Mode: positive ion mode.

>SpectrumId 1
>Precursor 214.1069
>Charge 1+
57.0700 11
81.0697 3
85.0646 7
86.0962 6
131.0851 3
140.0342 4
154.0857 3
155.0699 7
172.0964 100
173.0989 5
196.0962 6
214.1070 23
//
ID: Composition C10H16NO4+; not identified further. Estimated probability 1.00. Retention time: 6.7 min.
Peaks: 57.0700 C4H9+ loss of C6H7NO4; 85.0646 C5H9O+ loss of C5H7NO3; 86.0962 C5H12N+ loss of C5H4O4; 155.0699 C8H11O3+ loss of C2H5NO; 172.0964 C8H14NO3+ loss of C2H2O; 196.0962 C10H14NO3+ loss of H2O; 214.1070 C10H16NO4+ (precursor)

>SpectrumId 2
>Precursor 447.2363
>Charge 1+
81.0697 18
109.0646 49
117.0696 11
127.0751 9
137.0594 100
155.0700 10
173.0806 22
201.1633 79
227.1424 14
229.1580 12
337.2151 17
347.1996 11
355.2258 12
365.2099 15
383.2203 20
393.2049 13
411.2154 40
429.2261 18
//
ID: Composition C25H35O7+; not identified further. Estimated probability 0.98. Retention time: 6.7 min.
Peaks: 81.0697 C6H9+; 109.0646 C7H9O+; 117.0696 C9H9+; 127.0751 C7H11O2+; 137.0594 C8H9O2+; 155.0700 C8H11O3+; 173.0806 C8H13O4+; 201.1633 C15H21+; 227.1424 C16H19O+; 229.1580 C16H21O+; 337.2151 C23H29O2+ loss of C2H6O5; 347.1996 C24H27O2+ loss of CH8O5; 355.2258 C23H31O3+ loss of C2H4O4; 365.2099 C24H29O3+ loss of CH6O4; 383.2203 C24H31O4+ loss of CH2O2 + H2O; 393.2049 C25H29O4+ loss of 3 H2O; 411.2154 C25H31O5+ loss of 2 H2O; 429.2261 C25H33O6+ loss of H2O

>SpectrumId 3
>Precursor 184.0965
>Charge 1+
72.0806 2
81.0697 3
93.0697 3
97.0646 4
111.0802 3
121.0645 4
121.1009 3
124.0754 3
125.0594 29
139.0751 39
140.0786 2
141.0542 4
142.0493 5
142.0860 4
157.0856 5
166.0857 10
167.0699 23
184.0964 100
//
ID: Ion C9H14NO3+, likely [M+H]+ of C9H13NO3; structure open. Estimated probability 0.92. Retention time: 6.7 min.
Chance of each structure for C9H13NO3 [M+H]+: 3-Aipta, CC(=O)C1=C(O)C(C(C)C)NC1=O: 0.15; none of these: 0.85
Peaks: 72.0806 C4H10N+ loss of C5H4O3; 81.0697 C6H9+ loss of C3H5NO3; 93.0697 C7H9+ loss of C2H5NO3; 97.0646 C6H9O+ loss of C3H5NO2; 111.0802 C7H11O+ loss of C2H3NO2; 121.0645 C8H9O+ loss of CH5NO2; 124.0754 C7H10NO+ loss of C2H4O2; 125.0594 C7H9O2+ loss of C2H5NO; 139.0751 C8H11O2+ loss of CH3NO; 141.0542 C7H9O3+ loss of C2H5N; 142.0493 C6H8NO3+ loss of C3H6; 142.0860 C7H12NO2+ loss of C2H2O; 157.0856 C8H13O3+ loss of HCN; 166.0857 C9H12NO2+ loss of H2O; 167.0699 C9H11O3+ loss of NH3; 184.0964 C9H14NO3+ (precursor)

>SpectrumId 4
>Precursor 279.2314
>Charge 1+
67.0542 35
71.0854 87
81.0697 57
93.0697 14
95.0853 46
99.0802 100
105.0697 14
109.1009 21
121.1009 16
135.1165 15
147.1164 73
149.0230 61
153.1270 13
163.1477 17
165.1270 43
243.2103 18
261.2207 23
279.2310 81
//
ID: Composition C18H31O2+; not identified further. Likely class: Fatty Acyls. Estimated probability 1.00. Retention time: 6.9 min.
Peaks: 67.0542 C5H7+; 71.0854 C5H11+; 81.0697 C6H9+ loss of C12H22O2; 93.0697 C7H9+ loss of C11H22O2; 95.0853 C7H11+ loss of C11H20O2; 99.0802 C6H11O+ loss of C12H20O; 105.0697 C8H9+ loss of C10H22O2; 109.1009 C8H13+ loss of C10H18O2; 135.1165 C10H15+ loss of C8H16O2; 147.1164 C11H15+ loss of C7H16O2; 153.1270 C10H17O+ loss of C8H14O; 163.1477 C12H19+ loss of C6H12O2; 165.1270 C11H17O+ loss of C7H14O; 243.2103 C18H27+ loss of 2 H2O; 261.2207 C18H29O+ loss of H2O; 279.2310 C18H31O2+ (precursor)

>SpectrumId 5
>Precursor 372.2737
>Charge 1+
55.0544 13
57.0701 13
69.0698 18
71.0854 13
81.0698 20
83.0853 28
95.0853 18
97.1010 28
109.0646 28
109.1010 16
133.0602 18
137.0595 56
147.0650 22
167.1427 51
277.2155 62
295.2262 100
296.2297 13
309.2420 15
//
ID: Ion C20H38NO5+, likely [M+NH4]+ of C20H34O5; structure open. Estimated probability 0.93. Retention time: 6.9 min.
Peaks: 55.0544 C4H7+; 57.0701 C4H9+; 69.0698 C5H9+; 71.0854 C5H11+; 81.0698 C6H9+; 83.0853 C6H11+; 95.0853 C7H11+; 97.1010 C7H13+; 109.0646 C7H9O+; 109.1010 C8H13+; 137.0595 C8H9O2+; 147.0650 C6H11O4+; 167.1427 C11H19O+; 277.2155 C18H29O2+ loss of C2H9NO3; 295.2262 C18H31O3+ loss of C2H7NO2; 309.2420 C19H33O3+ loss of CH5NO2

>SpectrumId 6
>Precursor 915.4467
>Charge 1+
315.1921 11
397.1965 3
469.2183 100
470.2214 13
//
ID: No annotation. Retention time: 6.7 min.

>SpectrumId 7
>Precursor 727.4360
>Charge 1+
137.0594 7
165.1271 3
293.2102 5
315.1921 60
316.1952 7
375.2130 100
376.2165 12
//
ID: No annotation. Retention time: 6.7 min.

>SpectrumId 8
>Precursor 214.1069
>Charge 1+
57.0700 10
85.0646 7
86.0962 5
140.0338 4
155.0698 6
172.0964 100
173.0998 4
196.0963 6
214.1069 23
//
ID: Composition C10H16NO4+; not identified further. Estimated probability 1.00. Retention time: 7.0 min.
Peaks: 57.0700 C4H9+ loss of C6H7NO4; 85.0646 C5H9O+ loss of C5H7NO3; 86.0962 C5H12N+ loss of C5H4O4; 155.0698 C8H11O3+ loss of C2H5NO; 172.0964 C8H14NO3+ loss of C2H2O; 196.0963 C10H14NO3+ loss of H2O; 214.1069 C10H16NO4+ (precursor)

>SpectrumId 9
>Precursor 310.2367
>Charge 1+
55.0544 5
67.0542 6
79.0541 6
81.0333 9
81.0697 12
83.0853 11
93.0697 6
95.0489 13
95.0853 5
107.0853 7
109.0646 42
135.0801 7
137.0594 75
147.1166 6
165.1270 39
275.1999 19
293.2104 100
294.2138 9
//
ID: Composition C18H32NO3+; not identified further. Estimated probability 0.99. Retention time: 6.7 min.
Peaks: 55.0544 C4H7+; 67.0542 C5H7+; 79.0541 C6H7+; 81.0333 C5H5O+; 81.0697 C6H9+; 83.0853 C6H11+; 93.0697 C7H9+; 95.0489 C6H7O+; 95.0853 C7H11+; 107.0853 C8H11+; 109.0646 C7H9O+; 135.0801 C9H11O+ loss of C9H21NO2; 137.0594 C8H9O2+ loss of C10H23NO; 147.1166 C11H15+ loss of C7H17NO3; 165.1270 C11H17O+ loss of C7H15NO2; 275.1999 C18H27O2+ loss of H2O + NH3; 293.2104 C18H29O3+ loss of NH3

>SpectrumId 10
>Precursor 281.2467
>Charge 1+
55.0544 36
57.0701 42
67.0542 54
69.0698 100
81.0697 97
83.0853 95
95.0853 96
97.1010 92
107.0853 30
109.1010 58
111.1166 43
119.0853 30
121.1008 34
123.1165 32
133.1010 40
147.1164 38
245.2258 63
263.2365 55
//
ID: Composition C18H33O2+; not identified further. Likely class: Fatty Acyls. Estimated probability 1.00. Retention time: 6.8 min.
Peaks: 55.0544 C4H7+; 57.0701 C4H9+; 67.0542 C5H7+; 69.0698 C5H9+; 81.0697 C6H9+; 83.0853 C6H11+ loss of C12H22O2; 95.0853 C7H11+ loss of C11H22O2; 97.1010 C7H13+ loss of C11H20O2; 107.0853 C8H11+ loss of C10H22O2; 109.1010 C8H13+ loss of C10H20O2; 111.1166 C8H15+ loss of C10H18O2; 119.0853 C9H11+ loss of C9H22O2; 123.1165 C9H15+ loss of C9H18O2; 147.1164 C11H15+ loss of C7H18O2; 245.2258 C18H29+ loss of 2 H2O; 263.2365 C18H31O+ loss of H2O

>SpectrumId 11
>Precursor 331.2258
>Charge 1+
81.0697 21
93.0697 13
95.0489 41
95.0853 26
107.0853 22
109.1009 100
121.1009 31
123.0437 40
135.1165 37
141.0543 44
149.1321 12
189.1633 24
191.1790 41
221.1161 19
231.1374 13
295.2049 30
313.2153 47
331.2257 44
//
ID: Composition C21H31O3+; not identified further. Likely class: Prenol lipids. Estimated probability 1.00. Retention time: 6.8 min.
Peaks: 81.0697 C6H9+; 93.0697 C7H9+; 95.0489 C6H7O+; 95.0853 C7H11+; 107.0853 C8H11+; 109.1009 C8H13+; 123.0437 C7H7O2+; 135.1165 C10H15+ loss of C11H16O3; 141.0543 C7H9O3+ loss of C14H22; 149.1321 C11H17+ loss of C10H14O3; 189.1633 C14H21+ loss of C7H10O3; 191.1790 C14H23+ loss of C7H8O3; 221.1161 C13H17O3+ loss of C8H14; 231.1374 C15H19O2+ loss of C6H12O; 295.2049 C21H27O+ loss of 2 H2O; 313.2153 C21H29O2+ loss of H2O; 331.2257 C21H31O3+ (precursor)

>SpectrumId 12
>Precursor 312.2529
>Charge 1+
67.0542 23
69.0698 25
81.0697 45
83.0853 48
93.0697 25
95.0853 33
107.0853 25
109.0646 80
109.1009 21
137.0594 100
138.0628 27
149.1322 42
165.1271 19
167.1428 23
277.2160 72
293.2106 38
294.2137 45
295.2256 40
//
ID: Ion C18H34NO3+, likely [M+NH4]+ of C18H30O3; structure open. Estimated probability 0.99. Retention time: 6.8 min.
Peaks: 67.0542 C5H7+; 69.0698 C5H9+; 81.0697 C6H9+; 83.0853 C6H11+; 93.0697 C7H9+; 95.0853 C7H11+; 107.0853 C8H11+; 109.0646 C7H9O+; 109.1009 C8H13+; 137.0594 C8H9O2+ loss of C10H25NO; 149.1322 C11H17+ loss of C7H17NO3; 165.1271 C11H17O+ loss of C7H17NO2; 167.1428 C11H19O+ loss of C7H15NO2; 277.2160 C18H29O2+ loss of H2O + NH3; 295.2256 C18H31O3+ loss of NH3

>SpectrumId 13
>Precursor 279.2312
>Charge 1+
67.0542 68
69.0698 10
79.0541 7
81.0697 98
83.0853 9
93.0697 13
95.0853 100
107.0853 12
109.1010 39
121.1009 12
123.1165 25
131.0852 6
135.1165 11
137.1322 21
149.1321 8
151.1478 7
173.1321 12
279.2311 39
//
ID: Composition C18H31O2+; not identified further. Likely class: Fatty Acyls. Estimated probability 1.00. Retention time: 6.7 min.
Peaks: 67.0542 C5H7+; 69.0698 C5H9+; 79.0541 C6H7+; 81.0697 C6H9+ loss of C12H22O2; 83.0853 C6H11+ loss of C12H20O2; 93.0697 C7H9+ loss of C11H22O2; 95.0853 C7H11+ loss of C11H20O2; 107.0853 C8H11+ loss of C10H20O2; 109.1010 C8H13+ loss of C10H18O2; 123.1165 C9H15+ loss of C9H16O2; 131.0852 C10H11+ loss of C8H20O2; 135.1165 C10H15+ loss of C8H16O2; 137.1322 C10H17+ loss of C8H14O2; 149.1321 C11H17+ loss of C7H14O2; 151.1478 C11H19+ loss of C7H12O2; 279.2311 C18H31O2+ (precursor)

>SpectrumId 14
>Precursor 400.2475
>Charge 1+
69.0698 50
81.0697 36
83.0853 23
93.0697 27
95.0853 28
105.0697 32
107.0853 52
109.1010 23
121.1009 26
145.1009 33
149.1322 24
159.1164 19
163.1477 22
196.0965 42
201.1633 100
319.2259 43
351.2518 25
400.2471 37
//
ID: Ion C24H34NO4+, likely [M+H]+ of C24H33NO4; structure open. Estimated probability 0.90. Retention time: 6.9 min.
Chance of each structure for C24H33NO4 [M+H]+: CC=CC=CC1C=CC2CC(C)CCC2C1(C)C(=O)C1C(=O)NC(C(C)O)C1=O: 0.17; CC=CC=CC1C=CC2CC(C)CCC2C1(C)C(=O)C1=C(O)C(CO)N(C)C1=O (in silico): 0.07; none of these: 0.76
Peaks: 69.0698 C5H9+; 81.0697 C6H9+; 83.0853 C6H11+; 93.0697 C7H9+; 95.0853 C7H11+; 105.0697 C8H9+; 107.0853 C8H11+; 109.1010 C8H13+; 145.1009 C11H13+; 149.1322 C11H17+; 159.1164 C12H15+; 163.1477 C12H19+; 196.0965 C10H14NO3+; 201.1633 C15H21+ loss of C9H13NO4; 319.2259 C20H31O3+ loss of C4H3NO; 400.2471 C24H34NO4+ (precursor)

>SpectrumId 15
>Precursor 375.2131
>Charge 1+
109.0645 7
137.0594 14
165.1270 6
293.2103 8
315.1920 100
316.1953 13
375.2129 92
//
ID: Ion C20H32NaO5+, likely [M+Na]+ of C20H32O5; structure open. Estimated probability 0.96. Retention time: 6.7 min.
Chance of each structure for C20H32O5 [M+Na]+: CC(=O)OC1C(O)C2C(C)(C)CCCC2(C)C2C(=O)CC(C)OC12C: 0.10; 4-O-acetyl hygrophorone C12, CCCCCCCCCCCCC(=O)C1(O)C(=O)C=CC1OC(C)=O: 0.05; none of these: 0.85
Peaks: 109.0645 C7H9O+; 137.0594 C8H9O2+; 165.1270 C11H17O+; 293.2103 C18H29O3+ loss of C2H3NaO2; 315.1920 C18H28NaO3+ loss of C2H4O2; 375.2129 C20H32NaO5+ (precursor)

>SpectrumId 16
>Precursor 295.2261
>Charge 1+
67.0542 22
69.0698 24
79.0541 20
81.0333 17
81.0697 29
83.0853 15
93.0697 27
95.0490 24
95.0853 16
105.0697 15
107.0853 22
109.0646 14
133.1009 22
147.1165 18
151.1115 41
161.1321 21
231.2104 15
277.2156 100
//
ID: Composition C18H31O3+; not identified further. Likely class: Fatty Acyls. Estimated probability 1.00. Retention time: 6.9 min.
Peaks: 67.0542 C5H7+; 69.0698 C5H9+; 79.0541 C6H7+; 81.0333 C5H5O+; 81.0697 C6H9+; 83.0853 C6H11+; 93.0697 C7H9+; 95.0490 C6H7O+; 95.0853 C7H11+; 105.0697 C8H9+ loss of C10H22O3; 107.0853 C8H11+ loss of C10H20O3; 109.0646 C7H9O+ loss of C11H22O2; 147.1165 C11H15+ loss of C7H16O3; 151.1115 C10H15O+ loss of C8H16O2; 161.1321 C12H17+ loss of C6H14O3; 231.2104 C17H27+ loss of CH2O2 + H2O; 277.2156 C18H29O2+ loss of H2O

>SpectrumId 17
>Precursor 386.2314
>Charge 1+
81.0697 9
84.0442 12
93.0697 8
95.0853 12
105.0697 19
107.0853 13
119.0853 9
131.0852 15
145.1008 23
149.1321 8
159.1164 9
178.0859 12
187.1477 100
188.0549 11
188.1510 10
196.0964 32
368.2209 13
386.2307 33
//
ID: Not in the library, but it fragments like Altersetin (CC=CC=CC1C=CC2CC(C)CCC2C1(C)C(O)=C1C(=O)C(C(C)O)N=C1O) offset by -14.0157 = -CH2. That gives C23H31NO4 ([M+H]+). Likely change: one CH2 fewer (demethylated form or lower homolog). The formula is firmer than the structure. Retention time: 6.9 min.
Peaks: 81.0697 C6H9+; 84.0442 C4H6NO+; 93.0697 C7H9+; 95.0853 C7H11+; 105.0697 C8H9+; 107.0853 C8H11+; 119.0853 C9H11+; 131.0852 C10H11+; 145.1008 C11H13+; 149.1321 C11H17+; 159.1164 C12H15+; 178.0859 C10H12NO2+; 187.1477 C14H19+ loss of C9H13NO4; 196.0964 C10H14NO3+ loss of C13H18O; 368.2209 C23H30NO3+ loss of H2O; 386.2307 C23H32NO4+ (precursor)

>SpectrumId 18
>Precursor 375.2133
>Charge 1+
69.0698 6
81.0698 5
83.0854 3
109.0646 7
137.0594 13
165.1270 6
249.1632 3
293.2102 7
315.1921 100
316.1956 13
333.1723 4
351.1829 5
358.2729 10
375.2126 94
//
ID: Ion C20H32NaO5+, likely [M+Na]+ of C20H32O5; structure open. Estimated probability 0.94. Retention time: 6.9 min.
Chance of each structure for C20H32O5 [M+Na]+: CC(=O)OC1C(O)C2C(C)(C)CCCC2(C)C2C(=O)CC(C)OC12C: 0.10; 4-O-acetyl hygrophorone C12, CCCCCCCCCCCCC(=O)C1(O)C(=O)C=CC1OC(C)=O: 0.05; none of these: 0.85
Peaks: 69.0698 C5H9+; 81.0698 C6H9+; 109.0646 C7H9O+; 137.0594 C8H9O2+; 165.1270 C11H17O+; 293.2102 C18H29O3+ loss of C2H3NaO2; 315.1921 C18H28NaO3+ loss of C2H4O2; 375.2126 C20H32NaO5+ (precursor)

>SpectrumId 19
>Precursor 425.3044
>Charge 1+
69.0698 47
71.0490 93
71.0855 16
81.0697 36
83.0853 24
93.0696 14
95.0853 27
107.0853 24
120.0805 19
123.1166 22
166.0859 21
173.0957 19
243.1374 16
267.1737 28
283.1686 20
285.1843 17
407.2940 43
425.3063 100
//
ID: The ion is best explained as C28H41O3+. Retention time: 6.8 min.
Peaks: 69.0698 C5H9+; 71.0490 C4H7O+; 71.0855 C5H11+; 81.0697 C6H9+; 83.0853 C6H11+; 93.0696 C7H9+; 95.0853 C7H11+; 107.0853 C8H11+; 123.1166 C9H15+; 173.0957 C12H13O+; 243.1374 C16H19O2+ loss of C12H22O; 267.1737 C19H23O+ loss of C9H18O2; 283.1686 C19H23O2+ loss of C9H18O; 285.1843 C19H25O2+ loss of C9H16O; 407.2940 C28H39O2+ loss of H2O; 425.3063 C28H41O3+ (precursor)

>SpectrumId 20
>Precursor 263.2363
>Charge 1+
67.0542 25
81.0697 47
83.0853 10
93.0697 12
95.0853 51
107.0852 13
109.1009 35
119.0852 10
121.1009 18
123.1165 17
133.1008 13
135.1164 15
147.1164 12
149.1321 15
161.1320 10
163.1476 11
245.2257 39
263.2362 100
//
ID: Composition C18H31O+; not identified further. Likely class: Fatty Acyls. Estimated probability 1.00. Retention time: 6.6 min.
Peaks: 67.0542 C5H7+ loss of C13H24O; 81.0697 C6H9+ loss of C12H22O; 83.0853 C6H11+ loss of C12H20O; 93.0697 C7H9+ loss of C11H22O; 95.0853 C7H11+ loss of C11H20O; 107.0852 C8H11+ loss of C10H20O; 109.1009 C8H13+ loss of C10H18O; 119.0852 C9H11+ loss of C9H20O; 123.1165 C9H15+ loss of C9H16O; 135.1164 C10H15+ loss of C8H16O; 147.1164 C11H15+ loss of C7H16O; 149.1321 C11H17+ loss of C7H14O; 161.1320 C12H17+ loss of C6H14O; 163.1476 C12H19+ loss of C6H12O; 245.2257 C18H29+ loss of H2O; 263.2362 C18H31O+ (precursor)

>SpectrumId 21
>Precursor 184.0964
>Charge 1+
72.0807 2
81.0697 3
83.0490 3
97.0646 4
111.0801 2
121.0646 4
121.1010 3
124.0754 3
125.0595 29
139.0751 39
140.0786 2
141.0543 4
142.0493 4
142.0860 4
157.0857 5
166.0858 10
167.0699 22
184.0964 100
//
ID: Ion C9H14NO3+, likely [M+H]+ of C9H13NO3; structure open. Estimated probability 0.92. Retention time: 6.8 min.
Chance of each structure for C9H13NO3 [M+H]+: 3-Aipta, CC(=O)C1=C(O)C(C(C)C)NC1=O: 0.15; none of these: 0.85
Peaks: 72.0807 C4H10N+ loss of C5H4O3; 81.0697 C6H9+ loss of C3H5NO3; 83.0490 C5H7O+ loss of C4H7NO2; 97.0646 C6H9O+ loss of C3H5NO2; 111.0801 C7H11O+ loss of C2H3NO2; 121.0646 C8H9O+ loss of CH5NO2; 124.0754 C7H10NO+ loss of C2H4O2; 125.0595 C7H9O2+ loss of C2H5NO; 139.0751 C8H11O2+ loss of CH3NO; 141.0543 C7H9O3+ loss of C2H5N; 142.0493 C6H8NO3+ loss of C3H6; 142.0860 C7H12NO2+ loss of C2H2O; 157.0857 C8H13O3+ loss of HCN; 166.0858 C9H12NO2+ loss of H2O; 167.0699 C9H11O3+ loss of NH3; 184.0964 C9H14NO3+ (precursor)

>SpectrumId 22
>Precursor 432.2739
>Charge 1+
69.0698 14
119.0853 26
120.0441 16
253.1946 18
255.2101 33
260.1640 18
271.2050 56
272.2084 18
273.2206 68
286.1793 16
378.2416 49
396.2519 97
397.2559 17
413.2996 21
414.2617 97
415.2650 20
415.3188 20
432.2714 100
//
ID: Ion C25H38NO5+, likely [M+H]+ of C25H37NO5; structure open. Estimated probability 0.83. Retention time: 6.9 min.
Peaks: 69.0698 C5H9+; 119.0853 C9H11+; 120.0441 C7H6NO+; 253.1946 C19H25+ loss of C6H13NO5; 255.2101 C19H27+ loss of C6H11NO5; 260.1640 C16H22NO2+ loss of C9H16O3; 271.2050 C19H27O+ loss of C6H11NO4; 273.2206 C19H29O+ loss of C6H9NO4; 286.1793 C18H24NO2+ loss of C7H14O3; 378.2416 C25H32NO2+ loss of 3 H2O; 396.2519 C25H34NO3+ loss of 2 H2O; 414.2617 C25H36NO4+ loss of H2O; 432.2714 C25H38NO5+ (precursor)

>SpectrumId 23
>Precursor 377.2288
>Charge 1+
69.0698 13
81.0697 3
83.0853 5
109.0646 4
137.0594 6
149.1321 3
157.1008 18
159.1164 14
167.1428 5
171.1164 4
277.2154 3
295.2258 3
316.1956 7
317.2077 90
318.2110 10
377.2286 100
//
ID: Ion C20H34NaO5+, likely [M+Na]+ of C20H34O5; structure open. Estimated probability 0.97. Retention time: 6.8 min.
Peaks: 69.0698 C5H9+; 83.0853 C6H11+; 109.0646 C7H9O+; 137.0594 C8H9O2+; 157.1008 C12H13+; 159.1164 C12H15+; 167.1428 C11H19O+; 171.1164 C13H15+; 317.2077 C18H30NaO3+ loss of C2H4O2; 377.2286 C20H34NaO5+ (precursor)

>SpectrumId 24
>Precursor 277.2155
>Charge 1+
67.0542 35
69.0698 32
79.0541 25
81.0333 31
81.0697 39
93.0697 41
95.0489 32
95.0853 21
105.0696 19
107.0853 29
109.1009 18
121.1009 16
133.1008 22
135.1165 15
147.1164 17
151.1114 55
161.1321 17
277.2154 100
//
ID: Composition C18H29O2+; not identified further. Estimated probability 1.00. Retention time: 6.8 min.
Peaks: 67.0542 C5H7+; 69.0698 C5H9+; 79.0541 C6H7+ loss of C12H22O2; 81.0333 C5H5O+ loss of C13H24O; 81.0697 C6H9+ loss of C12H20O2; 93.0697 C7H9+ loss of C11H20O2; 95.0489 C6H7O+ loss of C12H22O; 95.0853 C7H11+ loss of C11H18O2; 105.0696 C8H9+ loss of C10H20O2; 107.0853 C8H11+ loss of C10H18O2; 109.1009 C8H13+ loss of C10H16O2; 135.1165 C10H15+ loss of C8H14O2; 147.1164 C11H15+ loss of C7H14O2; 151.1114 C10H15O+ loss of C8H14O; 161.1321 C12H17+ loss of C6H12O2; 277.2154 C18H29O2+ (precursor)

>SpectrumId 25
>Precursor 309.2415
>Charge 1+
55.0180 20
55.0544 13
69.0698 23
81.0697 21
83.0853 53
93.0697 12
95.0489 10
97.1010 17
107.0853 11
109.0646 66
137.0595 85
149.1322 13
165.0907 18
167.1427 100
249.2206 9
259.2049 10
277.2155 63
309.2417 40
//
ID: Composition C19H33O3+; not identified further. Estimated probability 0.94. Retention time: 6.8 min.
Peaks: 55.0180 C3H3O+; 55.0544 C4H7+; 69.0698 C5H9+; 81.0697 C6H9+; 83.0853 C6H11+; 93.0697 C7H9+; 95.0489 C6H7O+; 97.1010 C7H13+; 107.0853 C8H11+; 109.0646 C7H9O+; 137.0595 C8H9O2+ loss of C11H24O; 149.1322 C11H17+ loss of C8H16O3; 165.0907 C10H13O2+ loss of C9H20O; 167.1427 C11H19O+ loss of C8H14O2; 249.2206 C17H29O+ loss of C2H4O2; 259.2049 C18H27O+ loss of CH6O2; 277.2155 C18H29O2+ loss of CH4O; 309.2417 C19H33O3+ (precursor)

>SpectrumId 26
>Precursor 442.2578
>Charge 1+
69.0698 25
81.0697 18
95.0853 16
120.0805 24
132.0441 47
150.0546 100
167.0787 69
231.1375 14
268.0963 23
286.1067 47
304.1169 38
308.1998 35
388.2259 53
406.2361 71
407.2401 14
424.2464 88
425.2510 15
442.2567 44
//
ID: Composition C26H36NO5+; not identified further. Estimated probability 0.98. Retention time: 6.8 min.
Peaks: 69.0698 C5H9+; 81.0697 C6H9+; 95.0853 C7H11+; 120.0805 C8H10N+; 132.0441 C8H6NO+; 150.0546 C8H8NO2+; 231.1375 C15H19O2+; 268.0963 C16H14NO3+ loss of C10H22O2; 286.1067 C16H16NO4+ loss of C10H20O; 304.1169 C16H18NO5+ loss of C10H18; 308.1998 C21H26NO+ loss of C5H10O4; 388.2259 C26H30NO2+ loss of 3 H2O; 406.2361 C26H32NO3+ loss of 2 H2O; 424.2464 C26H34NO4+ loss of H2O; 442.2567 C26H36NO5+ (precursor)

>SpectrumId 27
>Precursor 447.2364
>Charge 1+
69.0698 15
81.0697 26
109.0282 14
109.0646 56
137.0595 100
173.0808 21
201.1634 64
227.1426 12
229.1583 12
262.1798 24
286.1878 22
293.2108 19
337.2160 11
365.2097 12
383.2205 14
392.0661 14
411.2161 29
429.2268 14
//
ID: Composition C25H35O7+; not identified further. Estimated probability 0.98. Retention time: 6.8 min.
Peaks: 69.0698 C5H9+; 81.0697 C6H9+; 109.0282 C6H5O2+; 109.0646 C7H9O+; 137.0595 C8H9O2+; 173.0808 C8H13O4+; 201.1634 C15H21+; 227.1426 C16H19O+; 229.1583 C16H21O+; 293.2108 C18H29O3+ loss of C7H6O4; 337.2160 C23H29O2+ loss of C2H6O5; 365.2097 C24H29O3+ loss of CH6O4; 383.2205 C24H31O4+ loss of CH2O2 + H2O; 411.2161 C25H31O5+ loss of 2 H2O; 429.2268 C25H33O6+ loss of H2O

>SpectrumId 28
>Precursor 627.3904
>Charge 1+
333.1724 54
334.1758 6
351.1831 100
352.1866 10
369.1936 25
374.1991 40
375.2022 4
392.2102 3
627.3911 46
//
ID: Unassigned. Retention time: 6.8 min.

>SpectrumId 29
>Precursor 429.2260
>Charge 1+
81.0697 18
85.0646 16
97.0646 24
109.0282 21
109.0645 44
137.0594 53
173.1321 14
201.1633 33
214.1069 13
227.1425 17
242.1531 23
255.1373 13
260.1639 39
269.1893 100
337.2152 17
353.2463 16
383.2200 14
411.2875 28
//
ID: Composition C25H33O6+; not identified further. Estimated probability 0.97. Retention time: 6.8 min.
Peaks: 81.0697 C6H9+; 85.0646 C5H9O+; 97.0646 C6H9O+; 109.0282 C6H5O2+; 109.0645 C7H9O+; 137.0594 C8H9O2+; 173.1321 C13H17+; 201.1633 C15H21+; 227.1425 C16H19O+; 255.1373 C17H19O2+ loss of C8H14O4; 269.1893 C19H25O+ loss of C6H8O5; 337.2152 C23H29O2+ loss of C2H4O4; 383.2200 C24H31O4+ loss of CH2O2

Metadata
Organism: Alternaria
Acquired on: Q Exactive
Study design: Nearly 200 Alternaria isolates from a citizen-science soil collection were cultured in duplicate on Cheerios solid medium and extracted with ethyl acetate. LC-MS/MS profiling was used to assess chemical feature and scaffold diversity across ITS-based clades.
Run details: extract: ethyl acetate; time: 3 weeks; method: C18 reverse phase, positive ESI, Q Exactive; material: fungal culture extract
Title: Chemical and Genetic Fungal Diversity
